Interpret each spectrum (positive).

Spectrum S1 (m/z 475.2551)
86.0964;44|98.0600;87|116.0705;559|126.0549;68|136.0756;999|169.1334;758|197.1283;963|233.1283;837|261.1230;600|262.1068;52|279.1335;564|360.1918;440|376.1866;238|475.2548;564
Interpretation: Ion C24H35N4O6+, likely [M+H]+ of C24H34N4O6; structure open. Class: Polypeptides. Confidence 1.00. Elutes at 2.1 min.
Peak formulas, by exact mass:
m/z 86.0964 C5H12N+
m/z 98.0600 C5H8NO+
m/z 116.0705 C5H10NO2+
m/z 126.0549 C6H8NO2+
m/z 136.0756 C8H10NO+
m/z 169.1334 C9H17N2O+
m/z 197.1283 C10H17N2O2+
m/z 233.1283 C13H17N2O2+
m/z 261.1230 C14H17N2O3+
m/z 262.1068 C14H16NO4+
m/z 279.1335 C14H19N2O4+
m/z 360.1918 C19H26N3O4+
m/z 376.1866 C19H26N3O5+
m/z 475.2548 C24H35N4O6+ (precursor)
Structure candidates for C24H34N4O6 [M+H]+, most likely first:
CC(C)C(N)C(=O)N1CCCC1C(=O)NC(Cc1ccc(O)cc1)C(=O)N1CCCC1C(=O)O (in silico): 23%
other: 77%

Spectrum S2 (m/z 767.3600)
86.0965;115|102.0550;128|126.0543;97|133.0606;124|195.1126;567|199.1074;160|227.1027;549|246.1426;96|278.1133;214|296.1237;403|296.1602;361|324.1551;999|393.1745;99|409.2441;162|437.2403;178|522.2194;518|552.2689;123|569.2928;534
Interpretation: Ion C33H51N8O13+, likely [M+H]+ of C33H50N8O13; structure open. Class: Polypeptides. Confidence 0.93. Elutes at 2.1 min.
Peak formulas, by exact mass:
m/z 86.0965 C5H12N+
m/z 102.0550 C4H8NO2+
m/z 126.0543 C6H8NO2+
m/z 133.0606 C4H9N2O3+
m/z 195.1126 C10H15N2O2+
m/z 199.1074 C9H15N2O3+
m/z 227.1027 C10H15N2O4+
m/z 278.1133 C13H16N3O4+
m/z 296.1237 C13H18N3O5+
m/z 296.1602 C14H22N3O4+
m/z 324.1551 C15H22N3O5+

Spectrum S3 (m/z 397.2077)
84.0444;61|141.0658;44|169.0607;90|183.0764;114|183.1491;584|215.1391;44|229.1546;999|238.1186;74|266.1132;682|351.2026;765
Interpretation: Ion C18H29N4O6+, likely [M+H]+ of C18H28N4O6; structure open. Class: Polypeptides. Confidence 0.96. Elutes at 2.1 min.
Peak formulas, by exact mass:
m/z 84.0444 C4H6NO+
m/z 141.0658 C6H9N2O2+
m/z 169.0607 C7H9N2O3+
m/z 183.0764 C8H11N2O3+
m/z 183.1491 C10H19N2O+
m/z 215.1391 C10H19N2O3+
m/z 229.1546 C11H21N2O3+
m/z 238.1186 C11H16N3O3+
m/z 266.1132 C12H16N3O4+
m/z 351.2026 C17H27N4O4+
Structure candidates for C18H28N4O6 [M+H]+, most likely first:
CCC(C)C(NC(=O)C1CCCN1C(=O)CNC(=O)C1CCC(=O)N1)C(=O)O (in silico): 18%
CC(C)CC(NC(=O)C1CCCN1C(=O)CNC(=O)C1CCC(=O)N1)C(=O)O (in silico): 5%
other: 77%

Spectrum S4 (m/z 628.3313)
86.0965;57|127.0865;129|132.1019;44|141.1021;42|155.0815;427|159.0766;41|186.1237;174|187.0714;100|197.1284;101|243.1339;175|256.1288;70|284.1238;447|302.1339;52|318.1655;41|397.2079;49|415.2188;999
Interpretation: Ion C27H46N7O10+, likely [M+H]+ of C27H45N7O10; structure open. Confidence 0.97. Elutes at 2.1 min.
Peak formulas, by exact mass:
m/z 86.0965 C5H12N+
m/z 127.0865 C6H11N2O+
m/z 132.1019 C6H14NO2+
m/z 141.1021 C7H13N2O+
m/z 155.0815 C7H11N2O2+
m/z 159.0766 C6H11N2O3+
m/z 186.1237 C8H16N3O2+
m/z 187.0714 C7H11N2O4+
m/z 197.1284 C10H17N2O2+
m/z 243.1339 C11H19N2O4+
m/z 256.1288 C11H18N3O4+
m/z 284.1238 C12H18N3O5+
m/z 302.1339 C12H20N3O6+
m/z 318.1655 C13H24N3O6+
m/z 415.2188 C18H31N4O7+
Structure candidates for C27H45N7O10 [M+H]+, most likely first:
CCC(C)C(NC(=O)C(CCC(=O)O)NC(=O)CNC(=O)C1CCCN1C(=O)C(NC(=O)C(N)CC(N)=O)C(C)C)C(=O)O (in silico): 8%
CC(C)CC(NC(=O)C(CCC(=O)O)NC(=O)CNC(=O)C1CCCN1C(=O)C(NC(=O)C(N)CC(N)=O)C(C)C)C(=O)O (in silico): 3%
other: 89%

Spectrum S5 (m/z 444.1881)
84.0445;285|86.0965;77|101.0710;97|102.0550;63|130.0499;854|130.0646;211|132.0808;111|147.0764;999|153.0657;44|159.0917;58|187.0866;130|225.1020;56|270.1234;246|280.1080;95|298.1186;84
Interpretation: Ion C21H26N5O6+, likely [M+H]+ of C21H25N5O6; structure open. Class: Carboxylic acids and derivatives. Confidence 0.99. Elutes at 2.1 min.
Peak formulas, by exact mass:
m/z 84.0445 C4H6NO+
m/z 86.0965 C5H12N+
m/z 101.0710 C4H9N2O+
m/z 102.0550 C4H8NO2+
m/z 130.0499 C5H8NO3+
m/z 130.0646 C9H8N+
m/z 132.0808 C9H10N+
m/z 147.0764 C5H11N2O3+
m/z 153.0657 C7H9N2O2+
m/z 159.0917 C10H11N2+
m/z 187.0866 C11H11N2O+
m/z 225.1020 C14H13N2O+
m/z 270.1234 C15H16N3O2+
m/z 280.1080 C16H14N3O2+
m/z 298.1186 C16H16N3O3+
Structure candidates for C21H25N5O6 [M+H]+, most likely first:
NC(=O)CCC(NC(=O)C(Cc1c[nH]c2ccccc12)NC(=O)C1CCC(=O)N1)C(=O)O (in silico): 19%
other: 81%

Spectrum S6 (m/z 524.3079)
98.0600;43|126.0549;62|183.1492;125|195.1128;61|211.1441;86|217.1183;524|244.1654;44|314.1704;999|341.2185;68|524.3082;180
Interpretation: Ion C25H42N5O7+, likely [M+H]+ of C25H41N5O7; structure open. Class: Polypeptides. Confidence 1.00. Elutes at 2.1 min.
Peak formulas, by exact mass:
m/z 98.0600 C5H8NO+
m/z 126.0549 C6H8NO2+
m/z 183.1492 C10H19N2O+
m/z 195.1128 C10H15N2O2+
m/z 211.1441 C11H19N2O2+
m/z 217.1183 C9H17N2O4+
m/z 244.1654 C11H22N3O3+
m/z 314.1704 C14H24N3O5+
m/z 341.2185 C16H29N4O4+
m/z 524.3082 C25H42N5O7+ (precursor)
Structure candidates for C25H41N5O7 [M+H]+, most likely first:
CCC(C)C(NC(=O)C1CCCN1)C(=O)N1CCCC1C(=O)N1CCCC1C(=O)NC(C(=O)O)C(C)O (in silico): 16%
CC(C)CC(NC(=O)C1CCCN1)C(=O)N1CCCC1C(=O)N1CCCC1C(=O)NC(C(=O)O)C(C)O (in silico): 8%
other: 76%

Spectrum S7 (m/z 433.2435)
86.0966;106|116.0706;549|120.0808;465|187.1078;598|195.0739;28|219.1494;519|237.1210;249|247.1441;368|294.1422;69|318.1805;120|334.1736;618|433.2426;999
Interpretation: Ion C20H34N4NaO5+, likely [M+Na]+ of C20H34N4O5; structure open. Class: Polypeptides. Confidence 0.94. Elutes at 2.1 min.
Peak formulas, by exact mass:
m/z 86.0966 C5H12N+
m/z 116.0706 C5H10NO2+
m/z 120.0808 C8H10N+
m/z 187.1078 C8H15N2O3+
m/z 195.0739 C7H12N2NaO3+
m/z 219.1494 C13H19N2O+
m/z 237.1210 C10H18N2NaO3+
m/z 247.1441 C14H19N2O2+
m/z 294.1422 C12H21N3NaO4+
m/z 318.1805 C17H24N3O3+
m/z 334.1736 C15H25N3NaO4+
m/z 433.2426 C20H34N4NaO5+ (precursor)

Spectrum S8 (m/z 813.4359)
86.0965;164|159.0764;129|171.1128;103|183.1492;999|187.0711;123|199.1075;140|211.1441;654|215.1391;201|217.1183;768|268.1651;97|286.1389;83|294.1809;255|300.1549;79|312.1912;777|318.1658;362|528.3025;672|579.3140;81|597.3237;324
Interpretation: Ion C36H61N8O13+, likely [M+H]+ of C36H60N8O13; structure open. Confidence 0.96. Elutes at 2.1 min.
Peak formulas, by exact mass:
m/z 86.0965 C5H12N+
m/z 159.0764 C6H11N2O3+
m/z 171.1128 C8H15N2O2+
m/z 183.1492 C10H19N2O+
m/z 187.0711 C7H11N2O4+
m/z 199.1075 C9H15N2O3+
m/z 211.1441 C11H19N2O2+
m/z 215.1391 C10H19N2O3+
m/z 217.1183 C9H17N2O4+
m/z 268.1651 C13H22N3O3+
m/z 286.1389 C12H20N3O5+
m/z 294.1809 C15H24N3O3+
m/z 300.1549 C13H22N3O5+
m/z 312.1912 C15H26N3O4+
m/z 318.1658 C13H24N3O6+

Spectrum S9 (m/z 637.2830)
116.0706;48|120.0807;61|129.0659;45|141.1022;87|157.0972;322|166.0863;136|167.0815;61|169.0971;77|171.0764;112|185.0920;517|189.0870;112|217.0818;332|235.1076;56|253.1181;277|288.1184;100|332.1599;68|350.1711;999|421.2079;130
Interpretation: Ion C28H41N6O11+, likely [M+H]+ of C28H40N6O11; structure open. Class: Polypeptides. Confidence 0.99. Elutes at 2.2 min.
Peak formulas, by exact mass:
m/z 116.0706 C5H10NO2+
m/z 120.0807 C8H10N+
m/z 129.0659 C5H9N2O2+
m/z 141.1022 C7H13N2O+
m/z 157.0972 C7H13N2O2+
m/z 166.0863 C9H12NO2+
m/z 167.0815 C8H11N2O2+
m/z 169.0971 C8H13N2O2+
m/z 171.0764 C7H11N2O3+
m/z 185.0920 C8H13N2O3+
m/z 189.0870 C7H13N2O4+
m/z 217.0818 C8H13N2O5+
m/z 235.1076 C12H15N2O3+
m/z 253.1181 C12H17N2O4+
m/z 288.1184 C11H18N3O6+
m/z 332.1599 C17H22N3O4+
m/z 350.1711 C17H24N3O5+
Structure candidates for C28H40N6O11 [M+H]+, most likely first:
CC(NC(=O)C(CC(=O)O)NC(=O)C(N)C(C)O)C(=O)N1CCCC1C(=O)NC(CO)C(=O)NC(Cc1ccccc1)C(=O)O (in silico): 10%
other: 90%

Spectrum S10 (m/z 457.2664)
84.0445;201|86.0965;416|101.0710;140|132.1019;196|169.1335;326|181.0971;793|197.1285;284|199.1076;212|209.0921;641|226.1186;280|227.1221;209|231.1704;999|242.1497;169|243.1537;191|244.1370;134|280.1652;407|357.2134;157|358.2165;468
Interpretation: Ion C21H37N4O7+, likely [M+H]+ of C21H36N4O7; structure open. Class: Polypeptides. Confidence 0.99. Elutes at 2.2 min.
Peak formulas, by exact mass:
m/z 84.0445 C4H6NO+
m/z 86.0965 C5H12N+
m/z 101.0710 C4H9N2O+
m/z 132.1019 C6H14NO2+
m/z 169.1335 C9H17N2O+
m/z 181.0971 C9H13N2O2+
m/z 197.1285 C10H17N2O2+
m/z 199.1076 C9H15N2O3+
m/z 209.0921 C10H13N2O3+
m/z 226.1186 C10H16N3O3+
m/z 231.1704 C11H23N2O3+
m/z 242.1497 C11H20N3O3+
m/z 280.1652 C14H22N3O3+
m/z 357.2134 C16H29N4O5+
Structure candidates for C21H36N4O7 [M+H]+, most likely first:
CC(C)CC(NC(=O)C(NC(=O)C1CCCN1C(=O)C(N)CCC(=O)O)C(C)C)C(=O)O (in silico): 6%
CCC(C)C(NC(=O)C(NC(=O)C1CCCN1C(=O)C(N)CCC(=O)O)C(C)C)C(=O)O (in silico): 5%
other: 89%

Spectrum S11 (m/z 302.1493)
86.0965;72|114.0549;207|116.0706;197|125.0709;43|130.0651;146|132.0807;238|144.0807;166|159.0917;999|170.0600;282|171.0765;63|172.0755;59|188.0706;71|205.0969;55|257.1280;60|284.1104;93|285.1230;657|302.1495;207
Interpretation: Formula C16H19N3O3, ion [M+H]+. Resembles trp-pro (NC(Cc1c[nH]c2ccccc12)C(=O)N1CCCC1C(=O)O) but not peak for peak; possibly an isomer. Belongs to Organic acids and derivatives > Carboxylic acids and derivatives. Elutes at 2.2 min.
Peak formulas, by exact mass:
m/z 132.0807 C9H10N+
m/z 144.0807 C10H10N+
m/z 159.0917 C10H11N2+
m/z 170.0600 C11H8NO+
m/z 257.1280 C15H17N2O2+
m/z 285.1230 C16H17N2O3+
m/z 302.1495 C16H20N3O3+ (precursor)

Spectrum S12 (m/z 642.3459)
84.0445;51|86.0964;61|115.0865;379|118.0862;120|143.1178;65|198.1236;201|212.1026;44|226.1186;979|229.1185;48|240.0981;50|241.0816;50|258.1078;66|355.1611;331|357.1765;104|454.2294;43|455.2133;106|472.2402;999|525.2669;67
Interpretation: Ion C28H48N7O10+, likely [M+H]+ of C28H47N7O10; structure open. Class: Polypeptides. Confidence 1.00. Elutes at 2.2 min.
Peak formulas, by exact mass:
m/z 84.0445 C4H6NO+
m/z 86.0964 C5H12N+
m/z 115.0865 C5H11N2O+
m/z 118.0862 C5H12NO2+
m/z 143.1178 C7H15N2O+
m/z 198.1236 C9H16N3O2+
m/z 212.1026 C9H14N3O3+
m/z 226.1186 C10H16N3O3+
m/z 229.1185 C10H17N2O4+
m/z 240.0981 C10H14N3O4+
m/z 241.0816 C10H13N2O5+
m/z 258.1078 C10H16N3O5+
m/z 454.2294 C20H32N5O7+
m/z 455.2133 C20H31N4O8+
m/z 472.2402 C20H34N5O8+
m/z 525.2669 C23H37N6O8+
Structure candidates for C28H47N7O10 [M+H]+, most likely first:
CCC(C)C(NC(=O)CN)C(=O)N1CCCC1C(=O)NC(CCC(N)=O)C(=O)NC(CCC(=O)O)C(=O)NC(C(=O)O)C(C)C (in silico): 10%
other: 90%

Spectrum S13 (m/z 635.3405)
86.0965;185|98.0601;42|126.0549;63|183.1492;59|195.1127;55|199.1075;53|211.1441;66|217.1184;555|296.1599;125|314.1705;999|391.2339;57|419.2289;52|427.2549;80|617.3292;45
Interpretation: Ion C30H47N6O9+, likely [M+H]+ of C30H46N6O9; structure open. Class: Polypeptides. Confidence 0.94. Elutes at 2.2 min.
Peak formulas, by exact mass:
m/z 86.0965 C5H12N+
m/z 98.0601 C5H8NO+
m/z 126.0549 C6H8NO2+
m/z 183.1492 C10H19N2O+
m/z 195.1127 C10H15N2O2+
m/z 199.1075 C9H15N2O3+
m/z 211.1441 C11H19N2O2+
m/z 217.1184 C9H17N2O4+
m/z 296.1599 C14H22N3O4+
m/z 314.1705 C14H24N3O5+
m/z 427.2549 C20H35N4O6+
m/z 617.3292 C30H45N6O8+
Structure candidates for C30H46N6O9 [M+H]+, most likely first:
CC(C)CC(NC(=O)C1CCCN1C(=O)C1CCC(=O)N1)C(=O)N1CCCC1C(=O)N1CCCC1C(=O)NC(C(=O)O)C(C)O (in silico): 13%
CCC(C)C(NC(=O)C1CCCN1C(=O)C1CCC(=O)N1)C(=O)N1CCCC1C(=O)N1CCCC1C(=O)NC(C(=O)O)C(C)O (in silico): 3%
other: 84%

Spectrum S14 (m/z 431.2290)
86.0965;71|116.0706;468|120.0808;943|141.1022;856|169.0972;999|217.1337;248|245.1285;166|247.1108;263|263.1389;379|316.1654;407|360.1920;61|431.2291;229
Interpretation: Ion C22H31N4O5+, likely [M+H]+ of C22H30N4O5; structure open. Class: Polypeptides. Confidence 0.99. Elutes at 2.2 min.
Peak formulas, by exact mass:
m/z 86.0965 C5H12N+
m/z 116.0706 C5H10NO2+
m/z 120.0808 C8H10N+
m/z 141.1022 C7H13N2O+
m/z 169.0972 C8H13N2O2+
m/z 217.1337 C13H17N2O+
m/z 245.1285 C14H17N2O2+
m/z 263.1389 C14H19N2O3+
m/z 316.1654 C17H22N3O3+
m/z 360.1920 C19H26N3O4+
m/z 431.2291 C22H31N4O5+ (precursor)
Structure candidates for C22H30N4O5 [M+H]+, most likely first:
CC(N)C(=O)N1CCCC1C(=O)NC(Cc1ccccc1)C(=O)N1CCCC1C(=O)O (in silico): 22%
other: 78%

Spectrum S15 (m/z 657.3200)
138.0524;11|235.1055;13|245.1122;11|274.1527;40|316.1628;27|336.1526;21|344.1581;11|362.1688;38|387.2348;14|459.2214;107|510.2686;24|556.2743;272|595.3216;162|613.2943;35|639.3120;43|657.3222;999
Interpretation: Ion C30H46N6NaO9+, likely [M+Na]+ of C30H46N6O9; structure open. Class: Polypeptides. Confidence 1.00. Elutes at 2.2 min.
Peak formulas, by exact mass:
m/z 138.0524 C5H9NNaO2+
m/z 235.1055 C10H16N2NaO3+
m/z 274.1527 C13H21N3NaO2+
m/z 595.3216 C29H44N6NaO6+
m/z 613.2943 C28H42N6NaO8+
m/z 639.3120 C30H44N6NaO8+
m/z 657.3222 C30H46N6NaO9+ (precursor)
Structure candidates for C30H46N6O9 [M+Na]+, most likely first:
CC(C)CC(NC(=O)C1CCCN1C(=O)C1CCC(=O)N1)C(=O)N1CCCC1C(=O)N1CCCC1C(=O)NC(C(=O)O)C(C)O (in silico): 13%
CCC(C)C(NC(=O)C1CCCN1C(=O)C1CCC(=O)N1)C(=O)N1CCCC1C(=O)N1CCCC1C(=O)NC(C(=O)O)C(C)O (in silico): 7%
other: 80%

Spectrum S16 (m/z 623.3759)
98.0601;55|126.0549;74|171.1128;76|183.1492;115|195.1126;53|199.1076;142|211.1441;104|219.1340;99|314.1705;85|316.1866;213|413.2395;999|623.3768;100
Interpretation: Ion C30H51N6O8+, likely [M+H]+ of C30H50N6O8; structure open. Class: Polypeptides. Confidence 0.99. Elutes at 2.2 min.
Peak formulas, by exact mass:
m/z 98.0601 C5H8NO+
m/z 126.0549 C6H8NO2+
m/z 171.1128 C8H15N2O2+
m/z 183.1492 C10H19N2O+
m/z 195.1126 C10H15N2O2+
m/z 199.1076 C9H15N2O3+
m/z 211.1441 C11H19N2O2+
m/z 219.1340 C9H19N2O4+
m/z 314.1705 C14H24N3O5+
m/z 316.1866 C14H26N3O5+
m/z 413.2395 C19H33N4O6+
m/z 623.3768 C30H51N6O8+ (precursor)
Structure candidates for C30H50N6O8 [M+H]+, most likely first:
CCC(C)C(NC(=O)C1CCCN1)C(=O)N1CCCC1C(=O)N1CCCC1C(=O)NC(C(=O)NC(C(=O)O)C(C)C)C(C)O (in silico): 18%
other: 82%

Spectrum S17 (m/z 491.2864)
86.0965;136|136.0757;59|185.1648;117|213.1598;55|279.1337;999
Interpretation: Ion C25H39N4O6+, likely [M+H]+ of C25H38N4O6; structure open. Confidence 1.00. Elutes at 2.2 min.
Peak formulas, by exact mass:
m/z 86.0965 C5H12N+
m/z 136.0757 C8H10NO+
m/z 185.1648 C10H21N2O+
m/z 213.1598 C11H21N2O2+
m/z 279.1337 C14H19N2O4+
Structure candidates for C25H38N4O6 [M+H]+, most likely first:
CCC(C)C(NC(=O)C(N)C(C)C)C(=O)N1CCCC1C(=O)NC(Cc1ccc(O)cc1)C(=O)O (in silico): 5%
CC(C)CC(N)C(=O)NC(C(=O)N1CCCC1C(=O)NC(Cc1ccc(O)cc1)C(=O)O)C(C)C (in silico): 3%
CCC(C)C(N)C(=O)NC(C(=O)N1CCCC1C(=O)NC(Cc1ccc(O)cc1)C(=O)O)C(C)C (in silico): 3%
CC(C)CC(NC(=O)C(N)C(C)C)C(=O)N1CCCC1C(=O)NC(Cc1ccc(O)cc1)C(=O)O (in silico): 3%
other: 86%

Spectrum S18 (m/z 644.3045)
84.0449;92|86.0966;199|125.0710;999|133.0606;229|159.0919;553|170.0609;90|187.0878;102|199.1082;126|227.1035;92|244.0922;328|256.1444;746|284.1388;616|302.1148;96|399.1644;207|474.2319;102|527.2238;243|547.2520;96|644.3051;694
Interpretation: Ion C30H42N7O9+, likely [M+H]+ of C30H41N7O9; structure open. Class: Polypeptides. Confidence 1.00. Elutes at 2.3 min.
Peak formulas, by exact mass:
m/z 84.0449 C4H6NO+
m/z 86.0966 C5H12N+
m/z 125.0710 C6H9N2O+
m/z 133.0606 C4H9N2O3+
m/z 159.0919 C10H11N2+
m/z 170.0609 C11H8NO+
m/z 199.1082 C9H15N2O3+
m/z 244.0922 C9H14N3O5+
m/z 256.1444 C15H18N3O+
m/z 284.1388 C16H18N3O2+
m/z 399.1644 C19H27O9+
m/z 474.2319 C18H32N7O8+
m/z 527.2238 C25H31N6O7+
m/z 547.2520 C25H35N6O8+
m/z 644.3051 C30H42N7O9+ (precursor)
Structure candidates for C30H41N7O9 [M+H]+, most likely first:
CC(C)C(NC(=O)C(CCC(N)=O)NC(=O)C(CC(=O)O)NC(=O)C(Cc1c[nH]c2ccccc12)NC(=O)C1CCCN1)C(=O)O (in silico): 22%
other: 78%

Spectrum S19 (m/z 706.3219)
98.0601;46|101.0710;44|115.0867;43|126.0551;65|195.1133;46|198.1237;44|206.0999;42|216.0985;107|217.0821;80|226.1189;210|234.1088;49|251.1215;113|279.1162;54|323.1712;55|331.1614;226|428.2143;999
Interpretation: Ion C32H48N7O9S+, likely [M+H]+ of C32H47N7O9S; structure open. Class: Polypeptides. Confidence 0.95. Elutes at 2.3 min.
Peak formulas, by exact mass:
m/z 98.0601 C5H8NO+
m/z 101.0710 C4H9N2O+
m/z 115.0867 C5H11N2O+
m/z 126.0551 C6H8NO2+
m/z 195.1133 C10H15N2O2+
m/z 198.1237 C9H16N3O2+
m/z 217.0821 C8H13N2O5+
m/z 226.1189 C10H16N3O3+
m/z 251.1215 C13H19N2OS+
m/z 331.1614 C13H23N4O6+
m/z 428.2143 C18H30N5O7+
Structure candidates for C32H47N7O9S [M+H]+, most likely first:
CSCCC(N)C(=O)NC(Cc1ccccc1)C(=O)N1CCCC1C(=O)N1CCCC1C(=O)NC(CCC(N)=O)C(=O)NC(CO)C(=O)O (in silico): 19%
other: 81%

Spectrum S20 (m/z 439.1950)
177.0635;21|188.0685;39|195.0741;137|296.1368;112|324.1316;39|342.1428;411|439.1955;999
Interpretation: Ion C21H28N4NaO5+, likely [M+Na]+ of C21H28N4O5; structure open. Confidence 1.00. Elutes at 2.3 min.
Peak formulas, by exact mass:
m/z 177.0635 C7H10N2NaO2+
m/z 188.0685 C9H11NNaO2+
m/z 195.0741 C7H12N2NaO3+
m/z 296.1368 C15H19N3NaO2+
m/z 324.1316 C16H19N3NaO3+
m/z 342.1428 C16H21N3NaO4+
m/z 439.1955 C21H28N4NaO5+ (precursor)
Structure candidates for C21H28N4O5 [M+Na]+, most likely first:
NCC(=O)N1CCCC1C(=O)NC(Cc1ccccc1)C(=O)N1CCCC1C(=O)O (in silico): 16%
other: 84%

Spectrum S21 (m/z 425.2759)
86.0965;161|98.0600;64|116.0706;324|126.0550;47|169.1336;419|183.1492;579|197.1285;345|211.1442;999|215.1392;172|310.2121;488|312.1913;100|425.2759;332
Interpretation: Ion C21H37N4O5+, likely [M+H]+ of C21H36N4O5; structure open. Confidence 1.00. Elutes at 2.3 min.
Peak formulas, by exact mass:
m/z 86.0965 C5H12N+
m/z 98.0600 C5H8NO+
m/z 116.0706 C5H10NO2+
m/z 126.0550 C6H8NO2+
m/z 169.1336 C9H17N2O+
m/z 183.1492 C10H19N2O+
m/z 197.1285 C10H17N2O2+
m/z 211.1442 C11H19N2O2+
m/z 215.1392 C10H19N2O3+
m/z 310.2121 C16H28N3O3+
m/z 312.1913 C15H26N3O4+
m/z 425.2759 C21H37N4O5+ (precursor)
Structure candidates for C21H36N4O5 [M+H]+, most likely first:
CC(C)CC(N)C(=O)N1CCCC1C(=O)NC(C(=O)N1CCCC1C(=O)O)C(C)C (in silico): 14%
CCC(C)C(N)C(=O)N1CCCC1C(=O)NC(C(=O)N1CCCC1C(=O)O)C(C)C (in silico): 4%
other: 82%

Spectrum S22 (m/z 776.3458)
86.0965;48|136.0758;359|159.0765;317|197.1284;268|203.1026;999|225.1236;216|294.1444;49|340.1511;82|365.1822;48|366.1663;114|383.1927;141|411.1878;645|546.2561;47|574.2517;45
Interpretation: Ion C35H50N7O13+, likely [M+H]+ of C35H49N7O13; structure open. Class: Polypeptides. Confidence 0.97. Elutes at 2.3 min.
Peak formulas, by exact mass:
m/z 86.0965 C5H12N+
m/z 136.0758 C8H10NO+
m/z 159.0765 C6H11N2O3+
m/z 197.1284 C10H17N2O2+
m/z 203.1026 C8H15N2O4+
m/z 225.1236 C11H17N2O3+
m/z 294.1444 C14H20N3O4+

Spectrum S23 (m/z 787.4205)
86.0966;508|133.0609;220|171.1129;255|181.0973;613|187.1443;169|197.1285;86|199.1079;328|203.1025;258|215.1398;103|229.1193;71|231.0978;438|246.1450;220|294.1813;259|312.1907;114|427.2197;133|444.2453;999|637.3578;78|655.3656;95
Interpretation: Ion C34H59N8O13+, likely [M+H]+ of C34H58N8O13; structure open. Confidence 0.93. Elutes at 2.3 min.
Peak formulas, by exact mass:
m/z 86.0966 C5H12N+
m/z 133.0609 C4H9N2O3+
m/z 171.1129 C8H15N2O2+
m/z 181.0973 C9H13N2O2+
m/z 187.1443 C9H19N2O2+
m/z 197.1285 C10H17N2O2+
m/z 199.1079 C9H15N2O3+
m/z 203.1025 C8H15N2O4+
m/z 215.1398 C10H19N2O3+
m/z 231.0978 C9H15N2O5+
m/z 246.1450 C10H20N3O4+
m/z 294.1813 C15H24N3O3+
m/z 637.3578 C30H49N6O9+
m/z 655.3656 C30H51N6O10+

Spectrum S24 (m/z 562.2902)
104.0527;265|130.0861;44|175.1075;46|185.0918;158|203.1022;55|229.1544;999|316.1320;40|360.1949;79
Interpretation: Ion C24H44N5O8S+, likely [M+H]+ of C24H43N5O8S; structure open. Confidence 0.93. Elutes at 2.3 min.
Peak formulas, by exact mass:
m/z 104.0527 C4H10NS+
m/z 130.0861 C6H12NO2+
m/z 175.1075 C7H15N2O3+
m/z 185.0918 C8H13N2O3+
m/z 203.1022 C8H15N2O4+
m/z 229.1544 C11H21N2O3+
m/z 316.1320 C13H22N3O4S+
m/z 360.1949 C16H30N3O4S+
Structure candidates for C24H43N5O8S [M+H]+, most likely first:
CSCCC(NC(=O)C(NC(=O)C(N)C(C)O)C(C)O)C(=O)N1CCCC1C(=O)NC(CC(C)C)C(=O)O (in silico): 7%
CCC(C)C(NC(=O)C1CCCN1C(=O)C(CCSC)NC(=O)C(NC(=O)C(N)C(C)O)C(C)O)C(=O)O (in silico): 5%
other: 88%

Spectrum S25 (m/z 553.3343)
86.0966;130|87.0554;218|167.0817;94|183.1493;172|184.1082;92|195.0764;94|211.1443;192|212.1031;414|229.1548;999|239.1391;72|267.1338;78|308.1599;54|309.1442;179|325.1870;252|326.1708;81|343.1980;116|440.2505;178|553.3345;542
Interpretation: Ion C26H45N6O7+, likely [M+H]+ of C26H44N6O7; structure open. Confidence 0.98. Elutes at 2.3 min.
Peak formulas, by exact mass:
m/z 86.0966 C5H12N+
m/z 87.0554 C3H7N2O+
m/z 167.0817 C8H11N2O2+
m/z 183.1493 C10H19N2O+
m/z 184.1082 C8H14N3O2+
m/z 195.0764 C9H11N2O3+
m/z 211.1443 C11H19N2O2+
m/z 212.1031 C9H14N3O3+
m/z 229.1548 C11H21N2O3+
m/z 239.1391 C12H19N2O3+
m/z 267.1338 C13H19N2O4+
m/z 308.1599 C15H22N3O4+
m/z 309.1442 C15H21N2O5+
m/z 325.1870 C15H25N4O4+
m/z 326.1708 C15H24N3O5+
m/z 343.1980 C15H27N4O5+
m/z 440.2505 C20H34N5O6+
m/z 553.3345 C26H45N6O7+ (precursor)

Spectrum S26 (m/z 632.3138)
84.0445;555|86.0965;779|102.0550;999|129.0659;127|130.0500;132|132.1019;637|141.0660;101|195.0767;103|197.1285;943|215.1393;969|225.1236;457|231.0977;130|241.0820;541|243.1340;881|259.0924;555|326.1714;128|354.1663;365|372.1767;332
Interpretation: Ion C27H46N5O12+, likely [M+H]+ of C27H45N5O12; structure open. Class: Carboxylic acids and derivatives. Confidence 0.99. Elutes at 2.3 min.
Peak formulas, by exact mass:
m/z 84.0445 C4H6NO+
m/z 86.0965 C5H12N+
m/z 102.0550 C4H8NO2+
m/z 129.0659 C5H9N2O2+
m/z 130.0500 C5H8NO3+
m/z 132.1019 C6H14NO2+
m/z 141.0660 C6H9N2O2+
m/z 195.0767 C9H11N2O3+
m/z 197.1285 C10H17N2O2+
m/z 215.1393 C10H19N2O3+
m/z 225.1236 C11H17N2O3+
m/z 231.0977 C9H15N2O5+
m/z 241.0820 C10H13N2O5+
m/z 243.1340 C11H19N2O4+
m/z 259.0924 C10H15N2O6+
m/z 326.1714 C15H24N3O5+
m/z 354.1663 C16H24N3O6+
m/z 372.1767 C16H26N3O7+

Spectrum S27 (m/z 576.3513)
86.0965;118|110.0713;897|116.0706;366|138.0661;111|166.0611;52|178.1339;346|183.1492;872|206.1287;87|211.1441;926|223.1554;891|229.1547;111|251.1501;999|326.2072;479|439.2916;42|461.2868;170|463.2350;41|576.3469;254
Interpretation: Ion C28H46N7O6+, likely [M+H]+ of C28H45N7O6; structure open. Class: Polypeptides. Confidence 0.99. Elutes at 2.3 min.
Peak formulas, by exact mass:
m/z 86.0965 C5H12N+
m/z 110.0713 C5H8N3+
m/z 116.0706 C5H10NO2+
m/z 138.0661 C6H8N3O+
m/z 166.0611 C7H8N3O2+
m/z 178.1339 C10H16N3+
m/z 183.1492 C10H19N2O+
m/z 206.1287 C11H16N3O+
m/z 211.1441 C11H19N2O2+
m/z 223.1554 C11H19N4O+
m/z 229.1547 C11H21N2O3+
m/z 326.2072 C16H28N3O4+
m/z 439.2916 C22H39N4O5+
m/z 461.2868 C23H37N6O4+
m/z 576.3469 C28H46N7O6+ (precursor)
Structure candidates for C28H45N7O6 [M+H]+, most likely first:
CC(C)CC(NC(=O)C1CCCN1C(=O)C(CC(C)C)NC(=O)C(N)Cc1cnc[nH]1)C(=O)N1CCCC1C(=O)O: 30%
CC(C)CC(N)C(=O)NC(Cc1cnc[nH]1)C(=O)N1CCCC1C(=O)NC(CC(C)C)C(=O)N1CCCC1C(=O)O (in silico): 4%
other: 66%

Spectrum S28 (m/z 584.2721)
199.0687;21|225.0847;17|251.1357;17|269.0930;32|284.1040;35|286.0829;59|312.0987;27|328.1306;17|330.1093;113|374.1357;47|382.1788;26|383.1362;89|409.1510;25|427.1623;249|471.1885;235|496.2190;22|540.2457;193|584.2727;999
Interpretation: Ion C24H43N5NaO8S+, likely [M+Na]+ of C24H43N5O8S; structure open. Confidence 0.99. Elutes at 2.3 min.
Peak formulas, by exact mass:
m/z 199.0687 C6H12N2NaO4+
m/z 225.0847 C8H14N2NaO4+
m/z 328.1306 C12H23N3NaO4S+
m/z 383.1362 C14H24N4NaO5S+
m/z 409.1510 C16H26N4NaO5S+
m/z 427.1623 C16H28N4NaO6S+
m/z 471.1885 C18H32N4NaO7S+
m/z 496.2190 C20H35N5NaO6S+
m/z 540.2457 C22H39N5NaO7S+
m/z 584.2727 C24H43N5NaO8S+ (precursor)

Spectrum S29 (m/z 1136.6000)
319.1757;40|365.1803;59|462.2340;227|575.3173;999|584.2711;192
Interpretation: No confident match or formula. Elutes at 2.3 min.

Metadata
Organism: Pseudomonas chlororaphis
Mass spectrometer: Q Exactive
Medium: LB agar
Genotype: wild type
Time: 96 h
Study: Pseud Bac timecourse 2
Accession: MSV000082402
